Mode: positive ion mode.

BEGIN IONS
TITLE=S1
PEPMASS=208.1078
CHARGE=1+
83.0603 118 C4H7N2+
124.0869 739 C6H10N3+
125.0903 111
148.0874 107 C8H10N3+
149.0713 279 C8H9N2O+
149.0900 101
150.0666 205 C7H8N3O+
166.0977 999 C8H12N3O+
166.1167 385
208.1083 279 precursor
END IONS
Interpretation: Ion formula C10H14N3O2+; adduct and structure open. RT = 1438 s Collision energy 40.

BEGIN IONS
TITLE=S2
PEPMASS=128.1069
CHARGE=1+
58.0652 59 C3H8N+
60.0445 224 C2H6NO+
69.0699 231 C5H9+
92.9679 9
100.0756 53 C5H10NO+
128.1069 999 precursor
END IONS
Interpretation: Ion formula C7H14NO+; adduct and structure open. RT = 1434 s Collision energy 40.

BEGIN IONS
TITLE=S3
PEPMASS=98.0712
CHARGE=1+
70.0651 202
81.0448 438 C4H5N2+
98.0715 999 precursor
END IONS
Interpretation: Ion C4H8N3+, likely [M+H]+ of C4H7N3; structure open. RT = 1436 s Collision energy 40.

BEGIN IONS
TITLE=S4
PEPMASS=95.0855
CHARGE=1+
55.0542 93 C4H7+
63.9717 71
67.0542 651 C5H7+
67.8795 62
68.0495 135
93.0700 117
95.0855 999 precursor
END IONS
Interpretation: Ion formula C7H11+; adduct and structure open. RT = 1439 s Collision energy 40.

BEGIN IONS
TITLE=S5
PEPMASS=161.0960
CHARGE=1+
89.1057 59
91.0545 55 C7H7+
105.0700 167 C8H9+
119.0856 133 C9H11+
123.1635 46
127.8505 56
133.0649 573 C9H9O+
133.1012 116 C10H13+
146.0731 89 C10H10O+•
161.0959 999 precursor
END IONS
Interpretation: Ion formula C11H13O+; adduct and structure open. May be an in-source fragment. RT = 1437 s Collision energy 40.

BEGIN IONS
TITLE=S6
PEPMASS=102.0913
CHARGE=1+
57.0447 44
58.0653 43 C3H8N+
60.0445 72 C2H6NO+
60.0808 35 C3H10N+
67.8832 27
74.0598 273 C3H8NO+
74.0965 90 C4H12N+
93.1317 36
102.0912 999 precursor
END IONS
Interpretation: Ion formula C5H12NO+; adduct and structure open. Class: Carboxylic acids and derivatives. RT = 1436 s Collision energy 40.

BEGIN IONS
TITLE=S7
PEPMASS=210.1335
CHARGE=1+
57.0335 40 C3H5O+
70.0651 177 C4H8N+
88.0756 405 C4H10NO+
106.0862 999 C4H12NO2+
118.0862 201 C5H12NO2+
149.0230 29
182.1175 48
192.1223 69 C8H18NO4+
201.0281 28
210.1334 879 precursor
END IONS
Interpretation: Ion formula C8H20NO5+; adduct and structure open. Class: Organonitrogen compounds. RT = 1434 s Collision energy 40.

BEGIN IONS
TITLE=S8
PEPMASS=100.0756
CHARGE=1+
55.0542 22 C4H7+
58.0290 25 C2H4NO+
72.0445 16 C3H6NO+
82.0650 25 C5H8N+
83.0492 23 C5H7O+
83.0858 19
100.0756 999 precursor
END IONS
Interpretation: Ion formula C5H10NO+; adduct and structure open. RT = 1438 s Collision energy 40.

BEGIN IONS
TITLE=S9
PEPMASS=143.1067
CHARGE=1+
55.0544 334 C4H7+
57.0702 184 C4H9+
59.0494 393 C3H7O+
71.0493 281 C4H7O+
83.0858 301 C6H11+
85.0649 186 C5H9O+
97.1011 999 C7H13+
125.0964 224 C8H13O+
128.0622 150
143.1065 574 precursor
END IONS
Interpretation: Ion C8H15O2+, likely [M+H]+ of C8H14O2; structure open. RT = 1435 s Collision energy 40.

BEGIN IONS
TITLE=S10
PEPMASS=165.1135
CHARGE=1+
59.0604 134 C2H7N2+
83.0603 814 C4H7N2+
97.0886 101
101.9483 83
107.0603 56 C6H7N2+
109.1010 55
111.9566 70
124.0868 360 C6H10N3+
148.0867 410 C8H10N3+
165.1138 999 precursor
END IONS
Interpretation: Ion formula C8H13N4+; adduct and structure open. RT = 1435 s Collision energy 40.

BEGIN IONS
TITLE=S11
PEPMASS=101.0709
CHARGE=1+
55.0545 189
59.0605 999 C2H7N2+
83.0492 112
101.0710 107 precursor
END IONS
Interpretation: Ion C4H9N2O+, likely [M+H]+ of C4H8N2O; structure open. RT = 1435 s Collision energy 40.

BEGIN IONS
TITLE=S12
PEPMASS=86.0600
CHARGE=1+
56.0497 19 C3H6N+
68.0494 17 C4H6N+
69.0335 51 C4H5O+
86.0600 999 precursor
END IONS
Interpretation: Ion formula C4H8NO+; adduct and structure open. May be an in-source fragment. RT = 1438 s Collision energy 40.

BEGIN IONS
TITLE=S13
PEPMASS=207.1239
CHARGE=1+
83.0602 356 C4H7N2+
84.0443 46 C4H6NO+
115.9640 227
124.0867 259 C6H10N3+
133.9745 41
148.0868 366 C8H10N3+
165.1134 999 C8H13N4+
166.0976 205 C8H12N3O+
184.0014 40
207.1238 397 precursor
END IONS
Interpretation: Ion formula C10H15N4O+; adduct and structure open. RT = 1436 s Collision energy 40.

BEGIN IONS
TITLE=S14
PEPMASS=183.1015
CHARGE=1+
69.0697 253 C5H9+
81.0698 320 C6H9+
95.0853 603 C7H11+
98.9841 964
105.0333 999 C7H5O+
109.1011 274 C8H13+
123.0804 310 C8H11O+
137.0959 333 C9H13O+
155.1067 309 C9H15O2+
183.1009 344 precursor
END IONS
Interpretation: Ion formula C10H15O3+; adduct and structure open. RT = 1436 s Collision energy 40.

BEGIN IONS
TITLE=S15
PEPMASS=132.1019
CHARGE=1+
70.0651 76 C4H8N+
72.0442 12
84.0807 21 C5H10N+
86.0963 11 C5H12N+
88.0757 68 C4H10NO+
90.0548 12
114.0913 205 C6H12NO+
115.0507 6
132.1019 999 precursor
END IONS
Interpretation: Formula C6H13NO2, ion [M+H]+. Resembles 4-(2-Hydroxyethyl)morpholine (OCCN1CCOCC1) but not peak for peak; possibly an isomer. RT = 1440 s Collision energy 40.

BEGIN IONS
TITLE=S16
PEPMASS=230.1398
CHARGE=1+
55.9481 17
58.0652 46 C3H8N+
107.0604 23 C6H7N2+
124.0868 20 C6H10N3+
148.0868 391 C8H10N3+
212.0923 29
230.1396 999 precursor
END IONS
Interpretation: Ion formula C12H16N5+; adduct and structure open. RT = 1439 s Collision energy 40.

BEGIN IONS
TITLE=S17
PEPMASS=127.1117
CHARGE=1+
79.0544 218 C6H7+
81.0698 999 C6H9+
109.0649 577
109.1012 256 C8H13+
END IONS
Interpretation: Ion formula C8H15O+; adduct and structure open. May be an in-source fragment. RT = 1439 s Collision energy 40.

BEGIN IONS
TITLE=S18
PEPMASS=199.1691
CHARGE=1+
55.0544 177 C4H7+
69.0698 999 C5H9+
74.0962 202
81.0698 94 C6H9+
83.0853 161 C6H11+
111.0438 92
111.0801 118 C7H11O+
111.1166 828 C8H15+
116.9616 107
158.1534 297
END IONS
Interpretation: Ion formula C12H23O2+; adduct and structure open. RT = 1437 s Collision energy 40.

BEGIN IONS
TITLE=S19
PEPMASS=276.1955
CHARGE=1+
57.0700 177 C4H9+
161.0961 83 C11H13O+
177.1277 67 C12H17O+
178.1218 72 C11H16NO+
215.0638 41
217.1595 43 C15H21O+
232.8051 58
233.1899 148 C16H25O+
234.1850 999 C15H24NO+
276.1960 316 precursor
END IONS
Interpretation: Ion formula C17H26NO2+; adduct and structure open. RT = 1439 s Collision energy 40.

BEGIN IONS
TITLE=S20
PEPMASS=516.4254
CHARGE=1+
57.0700 634 C4H9+
67.0542 77 C5H7+
71.0856 117 C5H11+
81.0698 107 C6H9+
95.0853 114 C7H11+
109.1012 129 C8H13+
127.1118 243 C8H15O+
155.1431 71 C10H19O+
327.2522 596 C19H35O4+
355.2836 999 C21H39O4+
END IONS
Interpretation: Ion C29H58NO6+, likely [M+NH4]+ of C29H54O6; structure open. RT = 1440 s Collision energy 40.

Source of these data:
MS platform: Thermo Q Exactive HF-X Orbitrap
Study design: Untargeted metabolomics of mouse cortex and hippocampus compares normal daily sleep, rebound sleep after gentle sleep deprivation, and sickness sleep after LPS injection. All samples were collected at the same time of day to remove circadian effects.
Run type: pooled QC
Method: data-dependent MS/MS, positive mode
Sample metadata: chromatography: HILIC; SeQuant ZIC- pHILIC (150 x 2.1mm,5um); material: Brain
Data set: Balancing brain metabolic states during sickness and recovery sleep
